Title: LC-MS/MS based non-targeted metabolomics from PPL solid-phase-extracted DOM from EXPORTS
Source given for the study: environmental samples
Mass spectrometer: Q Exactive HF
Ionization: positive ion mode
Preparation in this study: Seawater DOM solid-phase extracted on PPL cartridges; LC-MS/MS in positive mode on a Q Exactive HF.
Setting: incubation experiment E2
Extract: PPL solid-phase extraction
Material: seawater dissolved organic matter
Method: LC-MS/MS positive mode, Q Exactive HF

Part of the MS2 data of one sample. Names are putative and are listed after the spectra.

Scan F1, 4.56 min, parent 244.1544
DOMINANT [over 25%]: m/z 98.0969 [C6H12N+]; 196.1333 [C11H18NO2+ (loss of CH4O2)]; 173.0906; 116.1072 [C6H14NO+]
INTERMEDIATE [5 to 25%]: m/z 217.0801; 226.1438 [C12H20NO3+ (loss of H2O)]; 111.0445 [C6H7O2+]; 69.0705 [C5H9+]; 101.0600 [C5H9O2+]; 128.0709 [C6H10NO2+]; 168.1386 [C10H18NO+ (loss of C2H4O3)]; 198.1496 [C11H20NO2+ (loss of CH2O2)]; 142.0864 [C7H12NO2+]; 81.0705 [C6H9+]; 140.0705 [C7H10NO2+]; 201.0858; 129.0552 [C6H9O3+]; 86.0969 [C5H12N+]; 199.0704; 172.0868; 115.0393 [C5H7O3+]; 83.0495 [C5H7O+]; 112.0759 [C6H10NO+]; 214.1435; 100.0759 [C5H10NO+]
MINOR [up to 5%]: m/z 244.1534 [precursor]; 170.0809 [C8H12NO3+ (loss of C4H10O)]; 55.0548 [C4H7+]; 114.0916; 216.0776; 70.0657; 212.1291; 100.0397; 147.0647; 56.0501; 97.0648
Scan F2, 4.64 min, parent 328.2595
DOMINANT [over 25%]: m/z 114.0917 [C6H12NO+]; 198.1490 [C11H20NO2+]; 170.1540 [C10H20NO+]
INTERMEDIATE [5 to 25%]: m/z 241.1547 [C12H21N2O3+ (loss of C5H13N)]; 88.1126 [C5H14N+]; 96.0813 [C6H10N+]; 328.2603 [precursor]; 224.1283; 71.0862 [C5H11+]; 131.1181 [C6H15N2O+]; 206.1177
MINOR [up to 5%]: m/z 85.0654 [C5H9O+]; 128.0709; 69.0705; 197.1649; 178.1228; 180.1386; 72.0814; 110.0605; 97.0653; 111.0443
Scan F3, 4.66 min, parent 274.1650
DOMINANT [over 25%]: m/z 100.0761 [C5H10NO+]; 115.0757 [C6H11O2+]; 192.1019 [C11H14NO2+ (loss of C2H10O3)]
INTERMEDIATE [5 to 25%]: m/z 111.0444 [C6H7O2+]; 164.1071 [C10H14NO+]; 210.1126 [C11H16NO3+ (loss of C2H8O2)]; 214.1438 [C11H20NO3+ (loss of C2H4O2)]; 242.1387 [C12H20NO4+ (loss of CH4O)]; 132.1021 [C6H14NO2+]
MINOR [up to 5%]: m/z 55.0550; 83.0497; 143.0704; 73.0654; 166.1227; 129.0548
Scan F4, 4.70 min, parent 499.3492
DOMINANT [over 25%]: m/z 210.1490 [C12H20NO2+]; 114.0917 [C6H12NO+]; 182.1542 [C11H20NO+]; 100.1125 [C6H14N+]; 129.0912 [C7H13O2+]; 224.1282 [C12H18NO3+]; 96.0813 [C6H10N+]
INTERMEDIATE [5 to 25%]: m/z 256.1543 [C13H22NO4+]; 206.1176 [C12H16NO2+]; 128.0707 [C6H10NO2+]; 228.1597 [C12H22NO3+]; 69.0705 [C5H9+]; 372.2862 [C19H38N3O4+]; 244.2022 [C12H26N3O2+]; 337.2119; 355.2598 [C19H35N2O4+]; 227.1753 [C12H23N2O2+]; 209.1650 [C12H21N2O+]; 482.3232 [C25H44N3O6+ (loss of NH3)]; 111.0444 [C6H7O2+]; 499.3502 [precursor]; 74.0971 [C4H12N+]; 140.0707 [C7H10NO2+]; 100.0761 [C5H10NO+]; 354.2365; 336.2280; 97.0653 [C6H9O+]; 178.1230 [C11H16NO+]; 83.0860 [C6H11+]
MINOR [up to 5%]: m/z 481.3377; 146.1176 [C7H16NO2+]; 180.1389; 55.0549; 112.0759; 192.1388
Scan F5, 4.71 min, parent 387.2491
DOMINANT [over 25%]: m/z 210.1488 [C12H20NO2+]; 182.1540 [C11H20NO+]; 100.1125 [C6H14N+]
INTERMEDIATE [5 to 25%]: m/z 111.0444 [C6H7O2+]; 128.0707 [C6H10NO2+]; 228.1594 [C12H22NO3+]; 242.1750 [C13H24NO3+]; 337.2120; 140.0706 [C7H10NO2+]; 227.1754 [C12H23N2O2+]; 83.0861 [C6H11+]
MINOR [up to 5%]: m/z 100.0762 [C5H10NO+]; 369.2383; 209.1650; 259.2015; 245.1859; 55.0550; 112.0760; 115.0756; 143.0704; 126.0915; 192.1383; 70.0658
Scan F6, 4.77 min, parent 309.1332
DOMINANT [over 25%]: m/z 59.0498 [C3H7O+]; 217.1223 [C14H17O2+ (loss of C2H4O4)]; 245.1174 [C15H17O3+ (loss of CH2O2 + H2O)]; 100.0397; 203.1064 [C13H15O2+]; 182.1535; 157.1012 [C12H13+]
INTERMEDIATE [5 to 25%]: m/z 309.1354 [precursor]; 161.0961 [C11H13O+]; 199.1117 [C14H15O+]; 175.1117 [C12H15O+]; 147.1166 [C11H15+]; 165.1273 [C11H17O+]; 107.0858 [C8H11+]; 263.1284 [C15H19O4+ (loss of CH2O2)]; 173.1324 [C13H17+]; 189.0910 [C12H13O2+]; 291.1237 [C16H19O5+ (loss of H2O)]; 203.0699; 133.1010 [C10H13+]; 119.0857 [C9H11+]; 159.1166 [C12H15+]; 57.0342 [C3H5O+]; 185.0957 [C13H13O+]; 145.1016 [C11H13+]; 175.0750; 147.0802 [C10H11O+]; 159.0802 [C11H11O+]; 123.0805 [C8H11O+]; 171.1159; 189.1276 [C13H17O+]; 173.0959 [C12H13O+]; 177.0903; 231.1011; 109.0651 [C7H9O+]; 93.0702 [C7H9+]
Scan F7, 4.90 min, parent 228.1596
DOMINANT [over 25%]: m/z 210.1490 [C12H20NO2+ (loss of H2O)]; 182.1541 [C11H20NO+ (loss of CH2O2)]; 200.0839; 100.1126 [C6H14N+]
INTERMEDIATE [5 to 25%]: m/z 101.1159; 228.1557; 144.0207; 118.0422; 126.0915 [C7H12NO+]
MINOR [up to 5%]: m/z 55.0549 [C4H7+]; 98.0969; 196.1330; 210.1257; 111.0442; 83.0859
Scan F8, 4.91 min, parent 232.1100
DOMINANT [over 25%]: m/z 204.1149 [C10H19ClNO+ (loss of CO)]; 69.0705 [C5H9+]
INTERMEDIATE [5 to 25%]: m/z 232.1101 [precursor]; 122.0733 [C5H13ClN+]; 105.0469 [C5H10Cl+]; 186.1046 [C10H17ClN+ (loss of CH2O2)]
MINOR [up to 5%]: m/z 85.0653 [C5H9O+]; 83.0496 [C5H7O+]; 111.0444 [C6H7O2+]; 141.1148; 214.0998; 168.1381
Scan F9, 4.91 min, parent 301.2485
DOMINANT [over 25%]: m/z 198.1489 [C11H20NO2+]; 170.1539 [C10H20NO+]; 214.1437 [C11H20NO3+ (loss of C5H13N)]; 86.0969 [C5H12N+]; 196.1333
INTERMEDIATE [5 to 25%]: m/z 88.1126 [C5H14N+]; 301.2484 [precursor]; 186.1490 [C10H20NO2+]; 168.1383 [C10H18NO+]; 69.0705 [C5H9+]; 128.0708 [C6H10NO2+]; 104.1073 [C5H14NO+]; 111.0444 [C6H7O2+]; 87.0810 [C5H11O+]; 71.0861 [C5H11+]; 85.0654 [C5H9O+]
MINOR [up to 5%]: m/z 140.0708 [C7H10NO2+]; 100.0762 [C5H10NO+]; 110.0604; 197.1648; 112.0760; 283.2379; 152.1437; 180.1382; 70.0658; 195.1494
Scan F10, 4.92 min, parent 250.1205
DOMINANT [over 25%]: m/z 204.1150 [C10H19ClNO+ (loss of CH2O2)]; 232.1100 [C11H19ClNO2+ (loss of H2O)]
INTERMEDIATE [5 to 25%]: m/z 69.0705 [C5H9+]; 122.0734 [C5H13ClN+]; 105.0469 [C5H10Cl+]
MINOR [up to 5%]: m/z 85.0653; 186.1044; 111.0444
Scan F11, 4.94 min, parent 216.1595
DOMINANT [over 25%]: m/z 170.1540 [C10H20NO+ (loss of CH2O2)]; 198.1489 [C11H20NO2+ (loss of H2O)]
INTERMEDIATE [5 to 25%]: m/z 88.1126 [C5H14N+]; 71.0862 [C5H11+]
MINOR [up to 5%]: m/z 85.0653 [C5H9O+]; 111.0444; 152.1434
Scan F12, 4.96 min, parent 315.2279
DOMINANT [over 25%]: m/z 100.0761 [C5H10NO+]; 198.1490 [C11H20NO2+]; 170.1540 [C10H20NO+]
INTERMEDIATE [5 to 25%]: m/z 88.1126 [C5H14N+]; 315.2282 [precursor]; 101.0601 [C5H9O2+]; 71.0862 [C5H11+]
MINOR [up to 5%]: m/z 200.1283 [C10H18NO3+]; 192.1022; 85.0653; 228.1231; 111.0444; 118.0866; 197.1649; 170.1200; 164.1072
Scan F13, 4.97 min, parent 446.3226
DOMINANT [over 25%]: m/z 74.0971 [C4H12N+]; 182.1176 [C10H16NO2+]
INTERMEDIATE [5 to 25%]: m/z 341.2076; 210.1486 [C12H20NO2+]; 309.1815; 57.0706 [C4H9+]; 100.0399 [C4H6NO2+]; 100.1127 [C6H14N+]; 83.0861 [C6H11+]; 214.1435 [C11H20NO3+]
MINOR [up to 5%]: m/z 373.2335 [C18H33N2O6+ (loss of C4H11N)]; 182.1539 [C11H20NO+]; 242.1757 [C13H24NO3+]; 303.3238; 259.3263; 199.1447; 157.1021; 302.1794; 299.7138
Scan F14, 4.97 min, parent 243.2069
DOMINANT [over 25%]: m/z 198.1490 [C11H20NO2+ (loss of C2H7N)]; 156.1021 [C8H14NO2+ (loss of C5H13N)]; 128.1071 [C7H14NO+]; 170.1539 [C10H20NO+ (loss of C3H7NO)]
INTERMEDIATE [5 to 25%]: m/z 88.1126 [C5H14N+]; 197.1330; 85.0653 [C5H9O+]; 243.2087 [precursor]; 169.1010; 72.0450 [C3H6NO+]; 71.0861 [C5H11+]; 183.1173; 197.0957
MINOR [up to 5%]: m/z 225.1957; 215.1066; 183.0802; 143.0854; 215.1431; 201.0910; 155.1176 [C8H15N2O+ (loss of C5H12O)]; 157.1013; 173.0960; 225.1273; 159.0808; 201.1270; 155.0852; 180.1373; 187.1113; 138.0907; 182.1086; 159.1172; 225.0910; 171.1171; 171.0796; 114.0919; 105.0701
Scan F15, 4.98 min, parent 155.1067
DOMINANT [over 25%]: m/z 99.0445 [C5H7O2+ (loss of C4H8)]; 155.1068 [precursor]; 57.0706 [C4H9+ (loss of C5H6O2)]
INTERMEDIATE [5 to 25%]: m/z 67.0549 [C5H7+ (loss of C4H8O2)]; 98.9847; 109.1015 [C8H13+ (loss of CH2O2)]; 113.9642; 72.9378
MINOR [up to 5%]: m/z 81.0704 [C6H9+ (loss of C3H6O2)]; 131.9744; 55.0550; 109.0653; 95.0860; 90.9482
Scan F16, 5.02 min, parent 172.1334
DOMINANT [over 25%]: m/z 109.1016 [C8H13+ (loss of CH5NO2)]; 67.0549 [C5H7+]
INTERMEDIATE [5 to 25%]: m/z 148.9771; 83.0861 [C6H11+ (loss of C3H7NO2)]; 155.1066 [C9H15O2+ (loss of NH3)]; 130.9665; 95.0861 [C7H11+ (loss of C2H7NO2)]; 119.0859 [C9H11+ (loss of 2 H2O + NH3)]; 81.0704 [C6H9+ (loss of C3H9NO2)]; 59.0499 [C3H7O+]; 55.0550 [C4H7+]; 89.9405
MINOR [up to 5%]: m/z 137.0962 [C9H13O+ (loss of H2O + NH3)]; 107.9509; 125.9613; 71.0499; 85.0653; 111.0809; 91.0548; 149.9408; 93.0704; 69.0706
Scan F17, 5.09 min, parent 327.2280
DOMINANT [over 25%]: m/z 198.1490 [C11H20NO2+]; 170.1541 [C10H20NO+]; 240.1231 [C12H18NO4+ (loss of C5H13N)]
INTERMEDIATE [5 to 25%]: m/z 112.0760 [C6H10NO+]; 88.1127 [C5H14N+]; 327.2288 [precursor]; 222.1125; 95.0497 [C6H7O+]; 111.0443 [C6H7O2+]; 212.1282 [C11H18NO3+]; 85.0654 [C5H9O+]; 140.0706 [C7H10NO2+]; 194.1179 [C11H16NO2+]; 128.0708 [C6H10NO2+]; 130.0864 [C6H12NO2+]
MINOR [up to 5%]: m/z 71.0862 [C5H11+]; 113.0602 [C6H9O2+]; 71.0498; 100.0761; 152.1437; 204.1028; 110.0604; 239.1404; 83.0498; 180.1386; 67.0548; 281.1531
Scan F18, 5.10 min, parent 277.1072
DOMINANT [over 25%]: m/z 121.0287 [C7H5O2+]
INTERMEDIATE [5 to 25%]: m/z 217.0860 [C13H13O3+ (loss of C2H4O2)]; 123.0443 [C7H7O2+]; 189.0911 [C12H13O2+ (loss of C3H4O3)]; 231.1015 [C14H15O3+ (loss of CH2O2)]; 135.0806 [C9H11O+]; 171.0805 [C12H11O+]; 259.0966 [C15H15O4+ (loss of H2O)]; 183.0652 [C9H11O4+ (loss of C6H6O)]; 161.0962 [C11H13O+]
MINOR [up to 5%]: m/z 213.0910 [C14H13O2+ (loss of CH2O2 + H2O)]; 121.0650 [C8H9O+]; 173.0962; 185.0962; 215.1069; 199.0755

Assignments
F1 (244.1544): The ion is C12H22NO4+.
F2 (328.2595): The ion is C17H34N3O3+.
F3 (274.1650): Ion C13H24NO5+, likely [M+H]+ of C13H23NO5; structure open. Likely class: Fatty Acyls.
F4 (499.3492): Ion C25H47N4O6+, likely [M+H]+ of C25H46N4O6; structure open. Likely class: Fatty Acyls.
F5 (387.2491): Ion C19H35N2O6+, likely [M+H]+ of C19H34N2O6; structure open.
F6 (309.1332): Ion C16H21O6+, likely [M+H]+ of C16H20O6; structure open.
F7 (228.1596): Ion C12H22NO3+, likely [M+H]+ of C12H21NO3; structure open.
F8 (232.1100): The ion is C11H19ClNO2+.
F9 (301.2485): Ion C16H33N2O3+, likely [M+H]+ of C16H32N2O3; structure open. Likely class: Fatty Acyls.
Chance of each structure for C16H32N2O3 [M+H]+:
  CCCCCNC(=O)CCCCC(=O)NCCCCCO (in silico) (0.18)
  none of these (0.82)
F10 (250.1205): Ion C11H21ClNO3+, likely [M+H]+ of C11H20ClNO3; structure open. Likely class: Fatty Acyls.
Chance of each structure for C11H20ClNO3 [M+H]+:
  O=C(O)CCCCC(=O)NCCCCCCl (in silico) (0.21)
  none of these (0.79)
F11 (216.1595): Ion C11H22NO3+, likely [M+H]+ of C11H21NO3; structure open. Likely class: Fatty Acyls.
Chance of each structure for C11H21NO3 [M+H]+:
  6-oxo-6-(pentylamino)hexanoic acid, CCCCCNC(=O)CCCCC(=O)O (0.39)
  6-(3-methylbutylamino)-6-oxohexanoic acid, CC(C)CCNC(=O)CCCCC(=O)O (0.19)
  6-(2-methylbutylamino)-6-oxohexanoic acid, CCC(C)CNC(=O)CCCCC(=O)O (0.09)
  none of these (0.33)
F12 (315.2279): Ion C16H31N2O4+, likely [M+H]+ of C16H30N2O4; structure open.
Chance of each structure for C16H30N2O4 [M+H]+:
  CCCCCNC(=O)CCCCC(=O)NCCCCC(=O)O (in silico) (0.11)
  none of these (0.89)
F13 (446.3226): The ion is C22H44N3O6+. This ion alone may not settle the call.
F14 (243.2069): Ion C13H27N2O2+, likely [M+H]+ of C13H26N2O2; structure open. Likely class: Fatty Acyls.
F15 (155.1067): Ion C9H15O2+, likely [M+H]+ of C9H14O2; structure open.
F16 (172.1334): Ion C9H18NO2+, likely [M+NH4]+ of C9H14O2; structure open.
F17 (327.2280): The ion is C17H31N2O4+.
F18 (277.1072): Ion C15H17O5+, likely [M+H]+ of C15H16O5; structure open.
